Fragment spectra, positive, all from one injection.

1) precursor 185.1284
**FAINT (up to 10%)** 98.060 [C5H8NO+ (C4H9NO lost)],100.076 [C5H10NO+ (C4H7NO lost)]
**MODERATE (10 to 40%)** 125.108 [C7H13N2+ (C2H4O2 lost)],143.118 [C7H15N2O+ (C2H2O lost)],185.129 [precursor]
**INTENSE (over 40%)** 126.091 [C7H12NO+ (C2H5NO lost)]
ID: The ion is C9H17N2O2+. Likely class: Pyrrolidines. Estimated probability 1.00.

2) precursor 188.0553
**FAINT (up to 10%)** 55.935,57.034,72.937,84.044 [C4H6NO+],87.044,90.948,113.964,116.963,134.974,142.050 [C6H8NO3+ (CH2O2 lost)],147.931,182.953
**MODERATE (10 to 40%)** 68.050 [C4H6N+],69.034 [C4H5O+],86.060 [C4H8NO+],106.905,114.055 [C5H8NO2+ (C2H2O3 lost)],115.039 [C5H7O3+ (C2H3NO2 lost)],132.066 [C5H10NO3+ (C2O2 lost)],160.061 [C6H10NO4+ (CO lost)],164.985,188.055 [precursor]
**INTENSE (over 40%)** 96.044 [C5H6NO+ (C2H4O4 lost)]
ID: Likely formula C7H9NO5 ([M+H]+, ion C7H10NO5+). Estimated probability 0.78.

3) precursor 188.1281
**FAINT (up to 10%)** 55.935,68.049,90.948,95.049 [C6H7O+ (C3H11NO2 lost)],104.085,111.080 [C7H11O+ (C2H7NO2 lost)],115.039 [C5H7O3+ (C4H11N lost)],120.953,137.987,164.943,165.981,182.953
**MODERATE (10 to 40%)** 70.907,93.070 [C7H9+ (C2H9NO3 lost)],96.044,107.085 [C8H11+ (CH7NO3 lost)],171.102 [C9H15O3+ (NH3 lost)]
**INTENSE (over 40%)** 135.080 [C9H11O+ (2 H2O + NH3 lost)],153.091 [C9H13O2+ (H2O + NH3 lost)]
ID: The ion is C9H18NO3+. Likely class: Lactones. Estimated probability 1.00.

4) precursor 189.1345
**FAINT (up to 10%)** 60.056,65.969,74.072,93.044,105.999
**MODERATE (10 to 40%)** 116.070 [C5H10NO2+ (C2H7N3 lost)],130.086 [C6H12NO2+ (CH5N3 lost)],172.108 [C7H14N3O2+ (NH3 lost)]
**INTENSE (over 40%)** 70.065 [C4H8N+],84.081 [C5H10N+],144.113 [C6H14N3O+ (CH3NO lost)],189.135 [precursor]
ID: The ion is C7H17N4O2+. Likely class: Carboxylic acids and derivatives. Estimated probability 1.00.

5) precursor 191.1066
**FAINT (up to 10%)** 67.054 [C5H7+],70.053,95.049 [C6H7O+ (C6H8O lost)],105.963,147.081 [C10H11O+ (C2H4O lost)],149.133
**MODERATE (10 to 40%)** 79.054 [C6H7+],81.034 [C5H5O+],81.070 [C6H9+],91.054 [C7H7+],93.070 [C7H9+ (C5H6O2 lost)],95.086 [C7H11+ (C5H4O2 lost)],105.070 [C8H9+ (C4H6O2 lost)],107.086 [C8H11+ (C4H4O2 lost)],109.101 [C8H13+ (C4H2O2 lost)],116.966,131.049 [C9H7O+ (C3H8O lost)],131.086 [C10H11+ (C2H4O2 lost)],135.117 [C10H15+ (C2O2 lost)],139.982,145.101 [C11H13+ (CH2O2 lost)],149.096 [C10H13O+ (C2H2O lost)],155.086 [C12H11+ (2 H2O lost)],167.977
**INTENSE (over 40%)** 121.101 [C9H13+ (C3H2O2 lost)],133.065 [C9H9O+ (C3H6O lost)],173.096 [C12H13O+ (H2O lost)],191.107 [precursor]
ID: The ion is C12H15O2+. Estimated probability 1.00.
Possible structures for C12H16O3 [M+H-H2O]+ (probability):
  CC(=O)CCCC=CC1CC=CC(=O)O1 (in silico), p=0.04
  1-[(2R,5S)-5-(furan-3-yl)-2-methyloxolan-2-yl]propan-2-one, CC(=O)CC1(C)CCC(c2ccoc2)O1, p=0.04
  2-[4-oxo-5-[(Z)-pent-2-enyl]cyclopent-2-en-1-yl]acetic acid, CCC=CCC1C(=O)C=CC1CC(=O)O, p=0.04
  none of these, p=0.88

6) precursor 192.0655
**FAINT (up to 10%)** 69.939,118.064,140.981,149.937
**MODERATE (10 to 40%)** 94.065 [C6H8N+ (C4H2O3 lost)],99.007 [C4H3O3+ (C6H7N lost)],104.049 [C7H6N+ (C3H4O3 lost)],132.044 [C8H6NO+ (C2H4O2 lost)],150.054 [C8H8NO2+ (C2H2O lost)],168.977,174.055 [C10H8NO2+ (H2O lost)],175.916,192.065 [precursor]
**INTENSE (over 40%)** 146.060 [C9H8NO+ (CH2O2 lost)]
ID: Likely formula C10H9NO3 ([M+H]+, ion C10H10NO3+). Estimated probability 0.85.

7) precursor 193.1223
**FAINT (up to 10%)** 57.070 [C4H9+],79.054 [C6H7+],95.049 [C6H7O+ (C6H10O lost)],107.049,121.101 [C9H13+ (C3H4O2 lost)],137.096,137.132 [C10H17+ (C2O2 lost)],193.122 [precursor]
**MODERATE (10 to 40%)** 58.065,67.054 [C5H7+],81.034 [C5H5O+],81.070 [C6H9+],91.054 [C7H7+],93.070 [C7H9+],105.070 [C8H9+ (C4H8O2 lost)],107.085 [C8H11+ (C4H6O2 lost)],109.065 [C7H9O+ (C5H8O lost)],118.963,119.085 [C9H11+ (C3H6O2 lost)],123.081 [C8H11O+ (C4H6O lost)],133.101 [C10H13+ (C2H4O2 lost)],147.117 [C11H15+ (CH2O2 lost)],165.127 [C11H17O+ (CO lost)],169.974,175.917
**INTENSE (over 40%)** 95.086 [C7H11+ (C5H6O2 lost)],135.044 [C8H7O2+ (C4H10 lost)],141.979
ID: The ion is C12H17O2+. Estimated probability 0.99.

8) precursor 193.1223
**FAINT (up to 10%)** 93.070 [C7H9+],95.086 [C7H11+ (C5H6O2 lost)],99.080 [C6H11O+ (C6H6O lost)],107.049 [C7H7O+ (C5H10O lost)],113.059 [C6H9O2+ (C6H8 lost)],141.979,165.128 [C11H17O+ (CO lost)],175.916
**MODERATE (10 to 40%)** 67.054 [C5H7+],69.070 [C5H9+],79.054 [C6H7+],81.070 [C6H9+],91.054 [C7H7+],95.049 [C6H7O+ (C6H10O lost)],97.065 [C6H9O+ (C6H8O lost)],105.070 [C8H9+ (C4H8O2 lost)],109.065 [C7H9O+ (C5H8O lost)],119.086 [C9H11+ (C3H6O2 lost)],129.070 [C10H9+ (C2H8O2 lost)],131.085 [C10H11+ (C2H6O2 lost)],133.101 [C10H13+ (C2H4O2 lost)],135.044 [C8H7O2+ (C4H10 lost)],149.096 [C10H13O+ (C2H4O lost)],169.974
**INTENSE (over 40%)** 147.117 [C11H15+ (CH2O2 lost)],157.101 [C12H13+ (2 H2O lost)],175.112 [C12H15O+ (H2O lost)],193.122 [precursor]
ID: The ion is C12H17O2+. Estimated probability 1.00.

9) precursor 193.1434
**FAINT (up to 10%)** 58.065,69.965,118.963,141.979,149.938,193.142 [precursor]
**MODERATE (10 to 40%)** 135.044,169.974,175.916
**INTENSE (over 40%)** 59.049 [C3H7O+]
ID: Likely formula C9H20O4 ([M+H]+, ion C9H21O4+). Likely class: Organooxygen compounds. Estimated probability 0.95.
Possible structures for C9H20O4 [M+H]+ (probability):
  2-[2-(2-hydroxypropoxy)propoxy]propan-1-ol, CC(O)COC(C)COC(C)CO, p=0.34
  3-[3-(3-hydroxypropoxy)propoxy]propan-1-ol, OCCCOCCCOCCCO, p=0.28
  1-[2-(2-hydroxypropoxy)propoxy]propan-2-ol, CC(O)COCC(C)OCC(C)O, p=0.05
  none of these, p=0.33

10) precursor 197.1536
**FAINT (up to 10%)** 58.065,59.073,95.049 [C6H7O+],109.065 [C7H9O+ (C5H12O lost)],161.133 [C12H17+ (2 H2O lost)],195.138
**MODERATE (10 to 40%)** 67.054 [C5H7+],81.070 [C6H9+],83.049 [C5H7O+],93.070 [C7H9+],95.086 [C7H11+],99.044 [C5H7O2+ (C7H14 lost)],99.080 [C6H11O+ (C6H10O lost)],109.101 [C8H13+ (C4H8O2 lost)],111.081 [C7H11O+ (C5H10O lost)],119.086 [C9H11+ (C3H10O2 lost)],121.101 [C9H13+ (C3H8O2 lost)],133.101 [C10H13+ (C2H8O2 lost)],137.096 [C9H13O+ (C3H8O lost)],139.112 [C9H15O+ (C3H6O lost)],151.112 [C10H15O+ (C2H6O lost)],169.122 [C10H17O2+ (C2H4 lost)],179.107,179.143 [C12H19O+ (H2O lost)],194.118,197.153 [precursor]
**INTENSE (over 40%)** 71.049 [C4H7O+],155.107 [C9H15O2+ (C3H6 lost)]
ID: The ion is C12H21O2+. Estimated probability 1.00.

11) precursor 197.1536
**FAINT (up to 10%)** 69.070 [C5H9+],83.049 [C5H7O+],109.065 [C7H9O+ (C5H12O lost)],143.086,169.122 [C10H17O2+ (C2H4 lost)],194.118,195.137
**MODERATE (10 to 40%)** 71.049 [C4H7O+],79.054 [C6H7+],81.070 [C6H9+],93.070 [C7H9+],95.049 [C6H7O+],95.085 [C7H11+],97.065 [C6H9O+],99.044 [C5H7O2+ (C7H14 lost)],107.086 [C8H11+ (C4H10O2 lost)],119.086 [C9H11+ (C3H10O2 lost)],137.097 [C9H13O+ (C3H8O lost)],139.112 [C9H15O+ (C3H6O lost)],151.111 [C10H15O+ (C2H6O lost)],161.096
**INTENSE (over 40%)** 57.070 [C4H9+],67.054 [C5H7+],85.065 [C5H9O+],91.054 [C7H7+],105.070 [C8H9+ (C4H12O2 lost)],109.101 [C8H13+ (C4H8O2 lost)],133.101 [C10H13+ (C2H8O2 lost)]
ID: The ion is C12H21O2+. Estimated probability 1.00.

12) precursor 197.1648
**FAINT (up to 10%)** 57.045 [C2H5N2+],58.065 [C3H8N+],71.085 [C5H11+],81.034 [C5H5O+],81.070 [C6H9+],82.052,99.045,115.005,117.145,123.090,129.069,137.097 [C9H13O+ (C2H8N2 lost)],194.117,195.137
**MODERATE (10 to 40%)** 57.070 [C4H9+]
**INTENSE (over 40%)** 197.165 [precursor]
ID: The ion is C11H21N2O+. Estimated probability 0.99.

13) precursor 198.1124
**MODERATE (10 to 40%)** 59.073,69.070 [C5H9+],69.939,70.002,71.049 [C4H7O+],74.096 [C4H12N+],83.085 [C6H11+],85.065 [C5H9O+],93.070 [C7H9+],95.049 [C6H7O+],97.065 [C6H9O+],108.044 [C6H6NO+ (C4H10O2 lost)],121.065 [C8H9O+ (C2H7NO2 lost)],122.060 [C7H8NO+ (C3H8O2 lost)],135.080 [C9H11O+ (CH5NO2 lost)],156.047,156.102 [C8H14NO2+ (C2H2O lost)],162.092 [C10H12NO+ (2 H2O lost)],163.076 [C10H11O2+ (H2O + NH3 lost)],180.101,181.086 [C10H13O3+ (NH3 lost)],195.087
**INTENSE (over 40%)** 58.065 [C3H8N+],99.044 [C5H7O2+ (C5H9NO lost)],111.080 [C7H11O+ (C3H5NO2 lost)],139.075 [C8H11O2+ (C2H5NO lost)],153.091 [C9H13O2+ (CH3NO lost)],194.117
ID: The ion is C10H16NO3+. Estimated probability 0.97.

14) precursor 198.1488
**MODERATE (10 to 40%)** 59.073,79.054 [C6H7+],81.070 [C6H9+],83.085 [C6H11+],85.065 [C5H9O+],95.086 [C7H11+],97.065 [C6H9O+],100.076 [C5H10NO+ (C6H10O lost)],111.117 [C8H15+ (C3H5NO2 lost)],129.070,135.117 [C10H15+ (CH5NO2 lost)],143.085,153.128 [C10H17O+ (CH3NO lost)],157.975,194.117,195.997,196.092,198.148 [precursor]
**INTENSE (over 40%)** 58.065 [C3H8N+],69.070 [C5H9+],70.925,74.097 [C4H12N+],195.138
ID: The ion is C11H20NO2+. Estimated probability 0.98.

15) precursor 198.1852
**FAINT (up to 10%)** 55.055 [C4H7+],57.070 [C4H9+],58.065 [C3H8N+],59.073,60.972,67.054 [C5H7+],71.049 [C4H7O+],71.086 [C5H11+],72.044 [C3H6NO+],74.096 [C4H12N+],81.070 [C6H9+],83.085 [C6H11+],93.070 [C7H9+],95.086 [C7H11+],97.101 [C7H13+],99.044,100.075 [C5H10NO+ (C7H14 lost)],107.048,107.086 [C8H11+ (C4H13NO lost)],111.044,121.101 [C9H13+ (C3H11NO lost)],125.096 [C8H13O+ (C4H11N lost)],129.070,194.118,195.137
**MODERATE (10 to 40%)** 69.070 [C5H9+]
**INTENSE (over 40%)** 198.185 [precursor]
ID: The ion is C12H24NO+. Estimated probability 1.00.
Possible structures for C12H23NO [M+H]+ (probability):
  Azacyclotridecan-2-one, O=C1CCCCCCCCCCCN1, p=0.48
  none of these, p=0.52

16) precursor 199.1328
**FAINT (up to 10%)** 61.029 [C2H5O2+],67.054,69.070 [C5H9+],71.049 [C4H7O+],74.097,79.054 [C6H7+],81.070 [C6H9+],88.968,91.054 [C7H7+],95.086 [C7H11+],111.080,194.120,194.943,195.138
**MODERATE (10 to 40%)** 93.070 [C7H9+],97.065 [C6H9O+],105.070 [C8H9+ (C3H10O3 lost)],123.080 [C8H11O+ (C3H8O2 lost)],135.117 [C10H15+ (CH2O2 + H2O lost)],139.112 [C9H15O+ (C2H4O2 lost)],145.101 [C11H13+ (3 H2O lost)],163.112 [C11H15O+ (2 H2O lost)],181.122 [C11H17O2+ (H2O lost)]
**INTENSE (over 40%)** 119.085 [C9H11+ (C2H8O3 lost)],121.101 [C9H13+ (C2H6O3 lost)]
ID: Likely formula C11H18O3 ([M+H]+, ion C11H19O3+). Estimated probability 0.88.

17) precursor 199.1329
**FAINT (up to 10%)** 55.055,67.054 [C5H7+],69.070 [C5H9+],71.049 [C4H7O+],74.097,79.054 [C6H7+],81.070 [C6H9+],83.049,95.085,97.065,107.086 [C8H11+ (C3H8O3 lost)],111.044 [C6H7O2+ (C5H12O lost)],111.117,114.972,121.101 [C9H13+ (C2H6O3 lost)],153.128,157.122,181.123,194.119,194.944
**MODERATE (10 to 40%)** 93.070 [C7H9+],135.117 [C10H15+ (CH2O2 + H2O lost)],195.087,199.133 [precursor]
**INTENSE (over 40%)** 71.086 [C5H11+],99.081 [C6H11O+],139.112 [C9H15O+ (C2H4O2 lost)]
ID: The ion is C11H19O3+. Estimated probability 0.99.

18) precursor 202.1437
**FAINT (up to 10%)** 56.965,83.085 [C6H11+],135.081 [C9H11O+ (CH9NO2 lost)],142.122 [C8H16NO+ (C2H4O2 lost)],147.065,153.090 [C9H13O2+ (CH7NO lost)],184.104,195.105,195.138,195.997
**MODERATE (10 to 40%)** 83.049 [C5H7O+],97.101 [C7H13+],101.060 [C5H9O2+],102.063,107.085 [C8H11+ (C2H9NO3 lost)],111.044 [C6H7O2+ (C4H13NO lost)],112.048,125.096 [C8H13O+ (C2H7NO2 lost)],129.054 [C6H9O3+ (C4H11N lost)],130.058,194.118
**INTENSE (over 40%)** 55.055 [C4H7+],105.034 [C7H5O+ (C3H15NO2 lost)],170.118 [C9H16NO2+ (CH4O lost)],197.012
ID: The ion is C10H20NO3+. Estimated probability 0.99.

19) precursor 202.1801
**FAINT (up to 10%)** 69.070 [C5H9+],70.015,83.086 [C6H11+],129.055,184.105,194.119,195.106,196.091
**MODERATE (10 to 40%)** 55.055 [C4H7+],101.060 [C5H9O2+],111.044,112.047,130.058,202.180 [precursor]
**INTENSE (over 40%)** 142.159 [C9H20N+ (C2H4O2 lost)]
ID: Likely formula C11H23NO2 ([M+H]+, ion C11H24NO2+). Estimated probability 0.92.

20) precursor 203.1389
**FAINT (up to 10%)** 72.044 [C3H6NO+],75.026,125.107,126.091 [C7H12NO+ (C2H7NO2 lost)],143.118,186.112,194.940
**MODERATE (10 to 40%)** 203.139 [precursor]
**INTENSE (over 40%)** 100.075 [C5H10NO+]
ID: The ion is C9H19N2O3+. Likely class: Carboxylic acids and derivatives. Estimated probability 1.00.

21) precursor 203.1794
**FAINT (up to 10%)** 67.054 [C5H7+],69.070 [C5H9+],83.086 [C6H11+],91.055 [C7H7+],93.070 [C7H9+],105.070 [C8H9+ (C7H14 lost)],119.086 [C9H11+ (C6H12 lost)],123.117 [C9H15+ (C6H8 lost)],135.117 [C10H15+ (C5H8 lost)],175.148 [C13H19+ (C2H4 lost)],194.118,195.104,195.139
**MODERATE (10 to 40%)** 81.070 [C6H9+],95.086 [C7H11+],107.086 [C8H11+ (C7H12 lost)],109.101 [C8H13+ (C7H10 lost)],121.101 [C9H13+ (C6H10 lost)],133.101 [C10H13+ (C5H10 lost)],147.117 [C11H15+ (C4H8 lost)],161.133 [C12H17+ (C3H6 lost)]
**INTENSE (over 40%)** 203.180 [precursor]
ID: The ion is C15H23+. Estimated probability 1.00.

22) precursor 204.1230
**FAINT (up to 10%)** 144.102
**MODERATE (10 to 40%)** 60.081 [C3H10N+],145.050 [C6H9O4+ (C3H9N lost)],204.123 [precursor]
**INTENSE (over 40%)** 85.029 [C4H5O2+]
ID: The ion is C9H18NO4+. Likely class: Carboxylic acids and derivatives. Estimated probability 1.00.
